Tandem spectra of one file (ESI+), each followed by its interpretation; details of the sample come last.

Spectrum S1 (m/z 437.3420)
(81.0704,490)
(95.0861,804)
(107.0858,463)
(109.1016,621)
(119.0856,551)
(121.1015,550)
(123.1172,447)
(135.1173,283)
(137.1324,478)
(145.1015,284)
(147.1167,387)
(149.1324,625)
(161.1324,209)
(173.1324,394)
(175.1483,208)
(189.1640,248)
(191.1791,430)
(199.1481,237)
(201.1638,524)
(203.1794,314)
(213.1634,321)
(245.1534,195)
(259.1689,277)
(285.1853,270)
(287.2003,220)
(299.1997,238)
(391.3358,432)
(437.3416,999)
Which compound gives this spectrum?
Composition C30H45O2+; not identified further. Likely class: Prenol lipids. Elutes at 6.4 min.
Assigned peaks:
- m/z 437.3416 precursor
- m/z 391.3358 C29H43+
- m/z 287.2003 C19H27O2+
- m/z 285.1853 C19H25O2+
- m/z 259.1689 C17H23O2+
- m/z 245.1534 C16H21O2+
- m/z 213.1634 C16H21+
- m/z 203.1794 C15H23+
- m/z 201.1638 C15H21+
- m/z 199.1481 C15H19+
- m/z 191.1791 C14H23+
- m/z 189.1640 C14H21+
- m/z 175.1483 C13H19+
- m/z 173.1324 C13H17+
- m/z 161.1324 C12H17+
- m/z 149.1324 C11H17+
- m/z 147.1167 C11H15+
- m/z 145.1015 C11H13+
- m/z 137.1324 C10H17+
- m/z 135.1173 C10H15+
- m/z 123.1172 C9H15+
- m/z 121.1015 C9H13+
- m/z 119.0856 C9H11+
- m/z 109.1016 C8H13+
- m/z 107.0858 C8H11+
- m/z 95.0861 C7H11+
- m/z 81.0704 C6H9+

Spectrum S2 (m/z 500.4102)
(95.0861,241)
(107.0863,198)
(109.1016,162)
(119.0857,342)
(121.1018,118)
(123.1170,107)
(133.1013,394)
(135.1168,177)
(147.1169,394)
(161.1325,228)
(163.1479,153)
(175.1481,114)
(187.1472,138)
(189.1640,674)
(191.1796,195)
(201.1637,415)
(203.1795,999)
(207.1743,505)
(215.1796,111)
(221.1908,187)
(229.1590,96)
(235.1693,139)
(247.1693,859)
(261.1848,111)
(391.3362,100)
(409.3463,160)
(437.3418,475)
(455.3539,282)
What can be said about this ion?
Composition C32H54NO3+; not identified further. Elutes at 7.9 min.
Assigned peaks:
- m/z 455.3539 C30H47O3+
- m/z 437.3418 C30H45O2+
- m/z 409.3463 C29H45O+
- m/z 391.3362 C29H43+
- m/z 261.1848 C17H25O2+
- m/z 247.1693 C16H23O2+
- m/z 235.1693 C15H23O2+
- m/z 229.1590 C16H21O+
- m/z 221.1908 C15H25O+
- m/z 215.1796 C16H23+
- m/z 207.1743 C14H23O+
- m/z 203.1795 C15H23+
- m/z 201.1637 C15H21+
- m/z 191.1796 C14H23+
- m/z 189.1640 C14H21+
- m/z 175.1481 C13H19+
- m/z 163.1479 C12H19+
- m/z 161.1325 C12H17+
- m/z 147.1169 C11H15+
- m/z 135.1168 C10H15+
- m/z 133.1013 C10H13+
- m/z 123.1170 C9H15+
- m/z 121.1018 C9H13+
- m/z 119.0857 C9H11+
- m/z 109.1016 C8H13+
- m/z 107.0863 C8H11+
- m/z 95.0861 C7H11+

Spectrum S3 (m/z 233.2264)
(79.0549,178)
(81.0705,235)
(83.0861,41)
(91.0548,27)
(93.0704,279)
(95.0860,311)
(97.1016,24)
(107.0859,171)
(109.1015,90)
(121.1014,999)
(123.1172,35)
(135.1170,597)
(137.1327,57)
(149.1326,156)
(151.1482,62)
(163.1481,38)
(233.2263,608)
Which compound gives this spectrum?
Composition C17H29+; not identified further. Elutes at 5.5 min.
Assigned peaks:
- m/z 233.2263 precursor
- m/z 151.1482 C11H19+
- m/z 149.1326 C11H17+
- m/z 137.1327 C10H17+
- m/z 135.1170 C10H15+
- m/z 121.1014 C9H13+
- m/z 109.1015 C8H13+
- m/z 107.0859 C8H11+
- m/z 95.0860 C7H11+
- m/z 93.0704 C7H9+
- m/z 83.0861 C6H11+
- m/z 81.0705 C6H9+
- m/z 79.0549 C6H7+

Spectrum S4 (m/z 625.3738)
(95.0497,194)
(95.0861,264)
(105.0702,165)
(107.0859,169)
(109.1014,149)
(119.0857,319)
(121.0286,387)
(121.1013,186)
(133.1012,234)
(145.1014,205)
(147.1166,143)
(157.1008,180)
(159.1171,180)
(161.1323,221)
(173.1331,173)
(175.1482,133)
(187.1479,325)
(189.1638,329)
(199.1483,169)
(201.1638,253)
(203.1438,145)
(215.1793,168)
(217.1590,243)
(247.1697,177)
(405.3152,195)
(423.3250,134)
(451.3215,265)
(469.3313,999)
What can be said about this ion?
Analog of 3-O-Galloylarjungenin (CC1(C)CCC2(C(=O)O)CCC3(C)C(=CCC4C5(C)CC(O)C(OC(=O)c6cc(O)c(O)c(O)c6)C(C)(CO)C5CCC43C)C2C1O); mass difference -31.9898, -O2. Formula C37H52O8, [M+H]+. Likely change: two oxygens fewer. The formula is firmer than the structure. Elutes at 5.4 min.
Assigned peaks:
- m/z 469.3313 C30H45O4+
- m/z 451.3215 C30H43O3+
- m/z 423.3250 C29H43O2+
- m/z 405.3152 C29H41O+
- m/z 247.1697 C16H23O2+
- m/z 217.1590 C15H21O+
- m/z 215.1793 C16H23+
- m/z 201.1638 C15H21+
- m/z 199.1483 C15H19+
- m/z 189.1638 C14H21+
- m/z 187.1479 C14H19+
- m/z 175.1482 C13H19+
- m/z 173.1331 C13H17+
- m/z 161.1323 C12H17+
- m/z 159.1171 C12H15+
- m/z 147.1166 C11H15+
- m/z 145.1014 C11H13+
- m/z 133.1012 C10H13+
- m/z 121.1013 C9H13+
- m/z 121.0286 C7H5O2+
- m/z 119.0857 C9H11+
- m/z 109.1014 C8H13+
- m/z 107.0859 C8H11+
- m/z 105.0702 C8H9+
- m/z 95.0861 C7H11+

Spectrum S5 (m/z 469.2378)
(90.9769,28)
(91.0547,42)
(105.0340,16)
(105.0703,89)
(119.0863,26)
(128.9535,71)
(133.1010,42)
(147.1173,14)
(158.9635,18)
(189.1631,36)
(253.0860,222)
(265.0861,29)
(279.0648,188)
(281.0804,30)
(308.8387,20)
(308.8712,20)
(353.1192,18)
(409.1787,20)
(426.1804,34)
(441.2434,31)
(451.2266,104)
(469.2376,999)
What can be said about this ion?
Precursor ion composition C31H33O4+; no structure assigned. Elutes at 10.1 min.
Assigned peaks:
- m/z 469.2376 precursor
- m/z 451.2266 C31H31O3+
- m/z 441.2434 C30H33O3+
- m/z 353.1192 C24H17O3+
- m/z 281.0804 C17H13O4+
- m/z 279.0648 C17H11O4+
- m/z 265.0861 C17H13O3+
- m/z 253.0860 C16H13O3+
- m/z 147.1173 C11H15+
- m/z 133.1010 C10H13+
- m/z 119.0863 C9H11+
- m/z 105.0703 C8H9+
- m/z 105.0340 C7H5O+
- m/z 91.0547 C7H7+

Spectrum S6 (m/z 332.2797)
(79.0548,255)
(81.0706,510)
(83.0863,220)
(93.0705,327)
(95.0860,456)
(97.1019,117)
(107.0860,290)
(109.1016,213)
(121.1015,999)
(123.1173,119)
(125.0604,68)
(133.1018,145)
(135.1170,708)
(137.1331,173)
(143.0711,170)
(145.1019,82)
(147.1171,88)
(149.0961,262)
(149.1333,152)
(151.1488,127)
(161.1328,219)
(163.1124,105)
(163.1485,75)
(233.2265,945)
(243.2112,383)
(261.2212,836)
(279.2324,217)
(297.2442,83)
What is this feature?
C18H38NO4+; most likely C18H34O4 as [M+NH4]+. No structure assigned. Elutes at 5.5 min.
Assigned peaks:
- m/z 297.2442 C18H33O3+
- m/z 279.2324 C18H31O2+
- m/z 261.2212 C18H29O+
- m/z 243.2112 C18H27+
- m/z 233.2265 C17H29+
- m/z 163.1485 C12H19+
- m/z 163.1124 C11H15O+
- m/z 161.1328 C12H17+
- m/z 151.1488 C11H19+
- m/z 149.1333 C11H17+
- m/z 149.0961 C10H13O+
- m/z 147.1171 C11H15+
- m/z 145.1019 C11H13+
- m/z 143.0711 C7H11O3+
- m/z 137.1331 C10H17+
- m/z 135.1170 C10H15+
- m/z 133.1018 C10H13+
- m/z 125.0604 C7H9O2+
- m/z 123.1173 C9H15+
- m/z 121.1015 C9H13+
- m/z 109.1016 C8H13+
- m/z 107.0860 C8H11+
- m/z 97.1019 C7H13+
- m/z 95.0860 C7H11+
- m/z 93.0705 C7H9+
- m/z 83.0863 C6H11+
- m/z 81.0706 C6H9+
- m/z 79.0548 C6H7+

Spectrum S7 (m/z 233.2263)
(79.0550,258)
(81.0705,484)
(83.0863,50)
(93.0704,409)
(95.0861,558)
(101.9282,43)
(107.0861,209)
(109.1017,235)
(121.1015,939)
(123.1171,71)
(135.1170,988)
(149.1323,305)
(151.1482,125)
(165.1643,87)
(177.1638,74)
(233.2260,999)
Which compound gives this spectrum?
Composition C17H29+; not identified further. Elutes at 5.0 min.
Assigned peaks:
- m/z 233.2260 precursor
- m/z 177.1638 C13H21+
- m/z 165.1643 C12H21+
- m/z 151.1482 C11H19+
- m/z 149.1323 C11H17+
- m/z 135.1170 C10H15+
- m/z 123.1171 C9H15+
- m/z 121.1015 C9H13+
- m/z 109.1017 C8H13+
- m/z 107.0861 C8H11+
- m/z 95.0861 C7H11+
- m/z 93.0704 C7H9+
- m/z 83.0863 C6H11+
- m/z 81.0705 C6H9+
- m/z 79.0550 C6H7+

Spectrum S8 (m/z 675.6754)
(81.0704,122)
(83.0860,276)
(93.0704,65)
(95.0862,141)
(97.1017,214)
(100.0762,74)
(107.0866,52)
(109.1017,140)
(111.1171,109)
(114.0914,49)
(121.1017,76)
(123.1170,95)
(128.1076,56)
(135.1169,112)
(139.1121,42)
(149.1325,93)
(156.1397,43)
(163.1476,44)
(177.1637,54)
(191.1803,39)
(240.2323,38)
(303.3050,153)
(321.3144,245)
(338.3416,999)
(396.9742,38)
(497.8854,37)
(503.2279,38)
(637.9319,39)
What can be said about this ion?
Composition C44H87N2O2+; not identified further. Likely class: Fatty Acyls. Elutes at 10.5 min.
Assigned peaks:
- m/z 338.3416 C22H44NO+
- m/z 303.3050 C22H39+
- m/z 177.1637 C13H21+
- m/z 163.1476 C12H19+
- m/z 156.1397 C9H18NO+
- m/z 149.1325 C11H17+
- m/z 139.1121 C9H15O+
- m/z 135.1169 C10H15+
- m/z 128.1076 C7H14NO+
- m/z 123.1170 C9H15+
- m/z 121.1017 C9H13+
- m/z 114.0914 C6H12NO+
- m/z 111.1171 C8H15+
- m/z 109.1017 C8H13+
- m/z 107.0866 C8H11+
- m/z 100.0762 C5H10NO+
- m/z 97.1017 C7H13+
- m/z 95.0862 C7H11+
- m/z 93.0704 C7H9+
- m/z 83.0860 C6H11+
- m/z 81.0704 C6H9+

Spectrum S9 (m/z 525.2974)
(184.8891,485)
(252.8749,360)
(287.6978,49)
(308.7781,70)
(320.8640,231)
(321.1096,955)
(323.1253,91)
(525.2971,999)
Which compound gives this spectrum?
No confident match or formula. Elutes at 9.4 min.

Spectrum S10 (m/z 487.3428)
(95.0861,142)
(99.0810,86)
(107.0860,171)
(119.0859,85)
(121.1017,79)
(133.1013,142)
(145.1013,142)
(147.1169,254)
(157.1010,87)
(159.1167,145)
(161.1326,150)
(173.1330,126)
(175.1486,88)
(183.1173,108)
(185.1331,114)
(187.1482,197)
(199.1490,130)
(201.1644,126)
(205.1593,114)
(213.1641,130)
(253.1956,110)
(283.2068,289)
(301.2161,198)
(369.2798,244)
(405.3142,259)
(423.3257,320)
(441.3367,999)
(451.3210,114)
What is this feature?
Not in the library, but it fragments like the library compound (CC1CCC2(C(=O)O)CCC3(C)C(=CCC4C5(C)C(O)C(O)C(O)C(C)(C)C5CCC43C)C2C1(C)O) offset by -18.0106 = -H2O. That gives C30H47O5+. The link is tentative. Elutes at 5.0 min.
Assigned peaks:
- m/z 451.3210 C30H43O3+
- m/z 441.3367 C29H45O3+
- m/z 423.3257 C29H43O2+
- m/z 369.2798 C25H37O2+
- m/z 213.1641 C16H21+
- m/z 205.1593 C14H21O+
- m/z 201.1644 C15H21+
- m/z 199.1490 C15H19+
- m/z 187.1482 C14H19+
- m/z 185.1331 C14H17+
- m/z 175.1486 C13H19+
- m/z 173.1330 C13H17+
- m/z 161.1326 C12H17+
- m/z 159.1167 C12H15+
- m/z 157.1010 C12H13+
- m/z 147.1169 C11H15+
- m/z 145.1013 C11H13+
- m/z 133.1013 C10H13+
- m/z 121.1017 C9H13+
- m/z 119.0859 C9H11+
- m/z 107.0860 C8H11+
- m/z 99.0810 C6H11O+
- m/z 95.0861 C7H11+

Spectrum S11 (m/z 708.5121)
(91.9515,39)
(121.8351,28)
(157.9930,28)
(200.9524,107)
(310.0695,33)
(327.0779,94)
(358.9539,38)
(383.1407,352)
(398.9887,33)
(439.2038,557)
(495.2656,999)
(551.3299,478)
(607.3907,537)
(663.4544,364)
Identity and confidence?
No annotation. Elutes at 9.9 min.

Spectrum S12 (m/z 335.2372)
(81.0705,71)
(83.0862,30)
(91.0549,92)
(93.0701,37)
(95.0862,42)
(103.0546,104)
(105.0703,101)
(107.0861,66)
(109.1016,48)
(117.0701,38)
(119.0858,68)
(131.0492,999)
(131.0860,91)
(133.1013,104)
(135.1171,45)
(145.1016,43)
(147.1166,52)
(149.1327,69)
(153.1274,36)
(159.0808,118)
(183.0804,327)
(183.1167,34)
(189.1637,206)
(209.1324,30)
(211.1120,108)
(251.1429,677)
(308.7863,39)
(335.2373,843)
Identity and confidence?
Level 4: C24H31O+. Elutes at 9.5 min.
Assigned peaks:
- m/z 335.2373 precursor
- m/z 251.1429 C18H19O+
- m/z 211.1120 C15H15O+
- m/z 189.1637 C14H21+
- m/z 183.0804 C13H11O+
- m/z 159.0808 C11H11O+
- m/z 149.1327 C11H17+
- m/z 147.1166 C11H15+
- m/z 145.1016 C11H13+
- m/z 135.1171 C10H15+
- m/z 133.1013 C10H13+
- m/z 131.0860 C10H11+
- m/z 131.0492 C9H7O+
- m/z 119.0858 C9H11+
- m/z 109.1016 C8H13+
- m/z 107.0861 C8H11+
- m/z 105.0703 C8H9+
- m/z 103.0546 C8H7+
- m/z 95.0862 C7H11+
- m/z 91.0549 C7H7+
- m/z 81.0705 C6H9+

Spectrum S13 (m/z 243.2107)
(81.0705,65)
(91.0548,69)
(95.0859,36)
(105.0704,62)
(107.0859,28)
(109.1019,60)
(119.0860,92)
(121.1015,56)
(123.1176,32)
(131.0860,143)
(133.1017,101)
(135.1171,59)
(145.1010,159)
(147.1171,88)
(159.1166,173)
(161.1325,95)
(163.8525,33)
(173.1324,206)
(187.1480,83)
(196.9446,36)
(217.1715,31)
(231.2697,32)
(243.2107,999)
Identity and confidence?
Composition C18H27+; not identified further. Elutes at 5.5 min.
Assigned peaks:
- m/z 243.2107 precursor
- m/z 187.1480 C14H19+
- m/z 173.1324 C13H17+
- m/z 161.1325 C12H17+
- m/z 159.1166 C12H15+
- m/z 147.1171 C11H15+
- m/z 145.1010 C11H13+
- m/z 135.1171 C10H15+
- m/z 133.1017 C10H13+
- m/z 131.0860 C10H11+
- m/z 123.1176 C9H15+
- m/z 121.1015 C9H13+
- m/z 119.0860 C9H11+
- m/z 109.1019 C8H13+
- m/z 107.0859 C8H11+
- m/z 105.0704 C8H9+
- m/z 95.0859 C7H11+
- m/z 91.0548 C7H7+
- m/z 81.0705 C6H9+

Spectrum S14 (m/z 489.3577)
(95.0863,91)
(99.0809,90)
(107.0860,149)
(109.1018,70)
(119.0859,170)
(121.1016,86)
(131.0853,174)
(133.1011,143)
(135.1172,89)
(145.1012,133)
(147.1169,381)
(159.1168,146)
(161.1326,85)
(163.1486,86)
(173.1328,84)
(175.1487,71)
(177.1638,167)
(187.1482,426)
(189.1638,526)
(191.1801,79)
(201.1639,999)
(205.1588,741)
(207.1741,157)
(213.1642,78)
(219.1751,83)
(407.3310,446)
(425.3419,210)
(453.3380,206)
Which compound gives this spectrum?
[M+H]+ of C30H48O5. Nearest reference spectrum euscaphic acid, CC1CCC2(C(=O)O)CCC3(C)C(=CCC4C5(C)CC(O)C(O)C(C)(C)C5CCC43C)C2C1(C)O; the fit is partial, so an isomer is as likely. The spectrum does not separate it from arjunic acid (CC1(C)CCC2(C(=O)O)CCC3(C)C(=CCC4C5(C)CC(O)C(O)C(C)(C)C5CCC43C)C2C1O). Elutes at 5.3 min.
Assigned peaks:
- m/z 453.3380 C30H45O3+
- m/z 425.3419 C29H45O2+
- m/z 407.3310 C29H43O+
- m/z 219.1751 C15H23O+
- m/z 213.1642 C16H21+
- m/z 207.1741 C14H23O+
- m/z 205.1588 C14H21O+
- m/z 201.1639 C15H21+
- m/z 191.1801 C14H23+
- m/z 189.1638 C14H21+
- m/z 187.1482 C14H19+
- m/z 177.1638 C13H21+
- m/z 175.1487 C13H19+
- m/z 173.1328 C13H17+
- m/z 161.1326 C12H17+
- m/z 159.1168 C12H15+
- m/z 147.1169 C11H15+
- m/z 145.1012 C11H13+
- m/z 135.1172 C10H15+
- m/z 133.1011 C10H13+
- m/z 131.0853 C10H11+
- m/z 121.1016 C9H13+
- m/z 119.0859 C9H11+
- m/z 109.1018 C8H13+
- m/z 107.0860 C8H11+

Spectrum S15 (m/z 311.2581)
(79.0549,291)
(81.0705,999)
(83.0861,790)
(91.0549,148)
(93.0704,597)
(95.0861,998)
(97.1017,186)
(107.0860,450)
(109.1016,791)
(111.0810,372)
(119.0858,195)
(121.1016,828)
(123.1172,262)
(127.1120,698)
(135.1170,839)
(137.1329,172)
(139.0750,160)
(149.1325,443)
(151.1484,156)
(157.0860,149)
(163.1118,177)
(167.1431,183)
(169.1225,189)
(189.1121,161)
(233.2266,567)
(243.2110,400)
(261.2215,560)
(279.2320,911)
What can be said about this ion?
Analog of FA 16:1 methyl ester; mass difference +42.0106, +C2H2O. Ion C19H35O3+, neutral C19H34O3. The link is tentative. Elutes at 5.8 min.
Assigned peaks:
- m/z 279.2320 C18H31O2+
- m/z 261.2215 C18H29O+
- m/z 167.1431 C11H19O+
- m/z 163.1118 C11H15O+
- m/z 149.1325 C11H17+
- m/z 139.0750 C8H11O2+
- m/z 137.1329 C10H17+
- m/z 135.1170 C10H15+
- m/z 127.1120 C8H15O+
- m/z 123.1172 C9H15+
- m/z 121.1016 C9H13+
- m/z 111.0810 C7H11O+
- m/z 109.1016 C8H13+
- m/z 107.0860 C8H11+
- m/z 97.1017 C7H13+
- m/z 95.0861 C7H11+
- m/z 93.0704 C7H9+
- m/z 83.0861 C6H11+
- m/z 81.0705 C6H9+

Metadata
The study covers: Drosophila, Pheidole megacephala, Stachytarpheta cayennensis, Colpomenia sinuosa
Instrument: Q Exactive
Preparation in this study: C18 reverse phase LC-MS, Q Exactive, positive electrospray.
This injection: latitude and longitude as deposited: 21.59 N, 157.96 W; extract: methanol-water (7:3); method: C18 reverse phase, positive mode, Q Exactive
Dataset: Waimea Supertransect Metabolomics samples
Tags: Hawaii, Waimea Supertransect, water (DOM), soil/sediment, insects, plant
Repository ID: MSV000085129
